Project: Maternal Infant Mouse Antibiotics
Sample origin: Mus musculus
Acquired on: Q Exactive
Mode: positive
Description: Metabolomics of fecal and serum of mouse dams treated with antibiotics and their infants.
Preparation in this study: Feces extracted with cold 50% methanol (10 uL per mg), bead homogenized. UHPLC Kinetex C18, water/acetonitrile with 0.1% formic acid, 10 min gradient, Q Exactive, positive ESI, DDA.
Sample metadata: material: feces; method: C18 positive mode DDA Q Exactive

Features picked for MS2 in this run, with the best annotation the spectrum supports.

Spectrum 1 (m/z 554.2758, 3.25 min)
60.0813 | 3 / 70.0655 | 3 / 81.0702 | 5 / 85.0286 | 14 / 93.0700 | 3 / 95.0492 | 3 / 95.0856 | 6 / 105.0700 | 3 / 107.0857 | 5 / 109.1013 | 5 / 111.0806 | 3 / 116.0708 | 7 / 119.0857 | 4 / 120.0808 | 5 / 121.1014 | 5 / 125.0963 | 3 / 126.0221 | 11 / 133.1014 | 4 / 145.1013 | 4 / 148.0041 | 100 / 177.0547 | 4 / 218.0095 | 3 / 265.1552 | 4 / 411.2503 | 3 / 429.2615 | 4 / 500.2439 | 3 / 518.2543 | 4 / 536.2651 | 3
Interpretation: C26H45NNaO8S+; most likely C26H45NO8S as [M+Na]+. No structure assigned.
Peaks: 177.0547 = C10H9O3+ | 145.1013 = C11H13+ | 133.1014 = C10H13+ | 126.0221 = C2H8NO3S+ | 121.1014 = C9H13+ | 120.0808 = C8H10N+ | 116.0708 = C5H10NO2+ | 109.1013 = C8H13+ | 107.0857 = C8H11+ | 95.0856 = C7H11+ | 85.0286 = C4H5O2+ | 81.0702 = C6H9+

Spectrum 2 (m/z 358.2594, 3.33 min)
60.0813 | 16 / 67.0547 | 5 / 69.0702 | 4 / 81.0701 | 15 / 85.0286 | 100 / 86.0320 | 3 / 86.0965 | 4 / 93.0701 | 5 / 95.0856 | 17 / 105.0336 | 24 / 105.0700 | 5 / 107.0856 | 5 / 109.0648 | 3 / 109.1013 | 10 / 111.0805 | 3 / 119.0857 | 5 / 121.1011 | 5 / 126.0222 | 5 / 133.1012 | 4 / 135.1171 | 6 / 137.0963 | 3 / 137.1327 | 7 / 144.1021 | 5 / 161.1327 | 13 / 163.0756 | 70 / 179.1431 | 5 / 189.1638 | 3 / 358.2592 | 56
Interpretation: [M+H]+ of CAR 12:1;O, C19H35NO5 (rule-based lipid annotation).
Peaks: 358.2592 = C19H36NO5+ precursor | 179.1431 = C12H19O+ | 163.0756 = C10H11O2+ | 161.1327 = C12H17+ | 144.1021 = C7H14NO2+ | 137.1327 = C10H17+ | 135.1171 = C10H15+ | 133.1012 = C10H13+ | 121.1011 = C9H13+ | 119.0857 = C9H11+ | 109.1013 = C8H13+ | 107.0856 = C8H11+ | 105.0700 = C8H9+ | 105.0336 = C7H5O+ | 95.0856 = C7H11+ | 93.0701 = C7H9+ | 85.0286 = C4H5O2+ | 81.0701 = C6H9+ | 69.0702 = C5H9+ | 67.0547 = C5H7+ | 60.0813 = C3H10N+

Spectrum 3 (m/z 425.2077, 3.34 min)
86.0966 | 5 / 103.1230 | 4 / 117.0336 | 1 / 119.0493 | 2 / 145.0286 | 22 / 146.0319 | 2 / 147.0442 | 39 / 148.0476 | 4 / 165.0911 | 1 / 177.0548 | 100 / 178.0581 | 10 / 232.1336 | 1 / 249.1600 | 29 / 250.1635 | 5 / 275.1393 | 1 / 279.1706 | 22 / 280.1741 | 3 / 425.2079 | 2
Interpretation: C24H29N2O5+; most likely C24H28N2O5 as [M+H]+. No structure assigned.
Peaks: 425.2079 = C24H29N2O5+ precursor | 279.1706 = C15H23N2O3+ | 249.1600 = C14H21N2O2+ | 177.0548 = C10H9O3+ | 147.0442 = C9H7O2+ | 145.0286 = C9H5O2+ | 103.1230 = C5H15N2+ | 86.0966 = C5H12N+
Possible structures for C24H28N2O5 [M+H]+ (probability): COc1cc(C=CC(=O)NCCCCCNC(=O)C=Cc2ccc(O)cc2)ccc1O (in silico): 0.22 | none of these: 0.78

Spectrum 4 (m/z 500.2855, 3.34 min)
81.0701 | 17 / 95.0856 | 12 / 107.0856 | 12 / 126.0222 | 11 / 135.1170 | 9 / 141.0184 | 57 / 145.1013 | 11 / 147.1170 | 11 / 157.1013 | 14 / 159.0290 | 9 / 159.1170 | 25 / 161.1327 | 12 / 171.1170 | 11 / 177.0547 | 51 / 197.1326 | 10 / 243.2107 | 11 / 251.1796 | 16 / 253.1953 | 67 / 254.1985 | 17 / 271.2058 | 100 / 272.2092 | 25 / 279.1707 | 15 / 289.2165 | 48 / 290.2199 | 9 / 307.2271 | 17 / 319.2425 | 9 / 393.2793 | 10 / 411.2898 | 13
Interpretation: C25H42NO9+; most likely C25H38O9 as [M+NH4]+. No structure assigned.
Peaks: 319.2425 = C24H31+ | 307.2271 = C19H31O3+ | 289.2165 = C19H29O2+ | 271.2058 = C19H27O+ | 253.1953 = C19H25+ | 251.1796 = C19H23+ | 243.2107 = C18H27+ | 197.1326 = C15H17+ | 177.0547 = C10H9O3+ | 171.1170 = C13H15+ | 161.1327 = C12H17+ | 159.1170 = C12H15+ | 159.0290 = C6H7O5+ | 157.1013 = C12H13+ | 147.1170 = C11H15+ | 145.1013 = C11H13+ | 141.0184 = C6H5O4+ | 135.1170 = C10H15+ | 107.0856 = C8H11+ | 95.0856 = C7H11+ | 81.0701 = C6H9+

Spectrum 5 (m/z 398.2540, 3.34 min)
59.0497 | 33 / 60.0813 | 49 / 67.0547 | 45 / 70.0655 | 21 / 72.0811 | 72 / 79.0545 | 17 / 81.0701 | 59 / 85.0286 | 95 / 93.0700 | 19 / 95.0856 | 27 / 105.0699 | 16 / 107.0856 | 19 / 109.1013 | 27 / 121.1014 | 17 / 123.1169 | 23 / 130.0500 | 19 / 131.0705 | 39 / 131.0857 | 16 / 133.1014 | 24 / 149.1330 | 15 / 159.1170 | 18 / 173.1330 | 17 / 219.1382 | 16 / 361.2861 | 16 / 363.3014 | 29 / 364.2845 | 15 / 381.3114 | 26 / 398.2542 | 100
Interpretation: Level 3: CAR 14:3;O2 | C21H35NO6 | [M+H]+.
Peaks: 398.2542 = C21H36NO6+ precursor | 219.1382 = C14H19O2+ | 173.1330 = C13H17+ | 159.1170 = C12H15+ | 149.1330 = C11H17+ | 133.1014 = C10H13+ | 131.0857 = C10H11+ | 131.0705 = C6H11O3+ | 130.0500 = C5H8NO3+ | 123.1169 = C9H15+ | 121.1014 = C9H13+ | 109.1013 = C8H13+ | 107.0856 = C8H11+ | 105.0699 = C8H9+ | 95.0856 = C7H11+ | 93.0700 = C7H9+ | 85.0286 = C4H5O2+ | 81.0701 = C6H9+ | 79.0545 = C6H7+ | 72.0811 = C4H10N+ | 70.0655 = C4H8N+ | 67.0547 = C5H7+ | 60.0813 = C3H10N+ | 59.0497 = C3H7O+

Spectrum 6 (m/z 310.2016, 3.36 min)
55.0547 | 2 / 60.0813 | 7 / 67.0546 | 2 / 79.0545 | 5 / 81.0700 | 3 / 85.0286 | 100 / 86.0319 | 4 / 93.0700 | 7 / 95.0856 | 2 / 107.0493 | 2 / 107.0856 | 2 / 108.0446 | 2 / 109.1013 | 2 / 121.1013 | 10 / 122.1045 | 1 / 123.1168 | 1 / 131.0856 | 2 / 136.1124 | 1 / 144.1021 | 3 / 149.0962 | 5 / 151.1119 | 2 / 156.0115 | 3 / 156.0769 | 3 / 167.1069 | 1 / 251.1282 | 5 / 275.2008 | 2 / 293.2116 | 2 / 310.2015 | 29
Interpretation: [M+H]+ of CAR 10:3, C17H27NO4 (rule-based lipid annotation). The chain is known only by its carbons and double bonds.
Peaks: 310.2015 = C17H28NO4+ precursor | 251.1282 = C14H19O4+ | 149.0962 = C10H13O+ | 121.1013 = C9H13+ | 93.0700 = C7H9+ | 85.0286 = C4H5O2+ | 79.0545 = C6H7+ | 60.0813 = C3H10N+

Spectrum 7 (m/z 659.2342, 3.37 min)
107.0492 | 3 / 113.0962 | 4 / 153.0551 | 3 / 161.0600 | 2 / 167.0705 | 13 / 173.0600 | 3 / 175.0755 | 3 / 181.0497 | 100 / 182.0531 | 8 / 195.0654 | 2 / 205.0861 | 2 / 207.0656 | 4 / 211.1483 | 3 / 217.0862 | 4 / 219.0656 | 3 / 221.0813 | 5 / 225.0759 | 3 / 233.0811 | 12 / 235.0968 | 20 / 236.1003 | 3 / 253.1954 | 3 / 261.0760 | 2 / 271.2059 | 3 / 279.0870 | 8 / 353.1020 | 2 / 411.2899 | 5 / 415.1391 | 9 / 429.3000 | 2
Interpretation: C33H39O14+; most likely C33H38O14 as [M+H]+. No structure assigned.
Peaks: 415.1391 = C22H23O8+ | 279.0870 = C14H15O6+ | 235.0968 = C13H15O4+ | 233.0811 = C13H13O4+ | 221.0813 = C12H13O4+ | 181.0497 = C9H9O4+ | 167.0705 = C9H11O3+

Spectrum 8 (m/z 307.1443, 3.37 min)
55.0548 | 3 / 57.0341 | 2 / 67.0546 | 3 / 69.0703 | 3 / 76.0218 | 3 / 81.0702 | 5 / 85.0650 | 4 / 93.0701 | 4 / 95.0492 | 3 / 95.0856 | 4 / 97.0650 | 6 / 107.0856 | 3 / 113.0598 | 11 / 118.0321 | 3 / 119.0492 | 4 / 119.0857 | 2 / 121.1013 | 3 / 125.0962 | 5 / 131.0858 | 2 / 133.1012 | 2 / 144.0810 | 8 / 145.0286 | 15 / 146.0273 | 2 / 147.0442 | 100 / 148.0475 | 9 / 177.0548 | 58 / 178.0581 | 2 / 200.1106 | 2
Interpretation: C19H19N2O2+; most likely C19H18N2O2 as [M+H]+. No structure assigned.
Peaks: 147.0442 = C9H7O2+ | 145.0286 = C9H5O2+ | 144.0810 = C10H10N+ | 125.0962 = C8H13O+ | 113.0598 = C6H9O2+ | 97.0650 = C6H9O+ | 95.0856 = C7H11+ | 85.0650 = C5H9O+ | 81.0702 = C6H9+
Possible structures for C19H18N2O2 [M+H]+ (probability): O=C(C=Cc1ccc(O)cc1)NCCc1c[nH]c2ccccc12: 0.18 | O=C(C=Cc1ccc(O)cc1)NCCc1cc2ccccc2[nH]1: 0.04 | none of these: 0.78
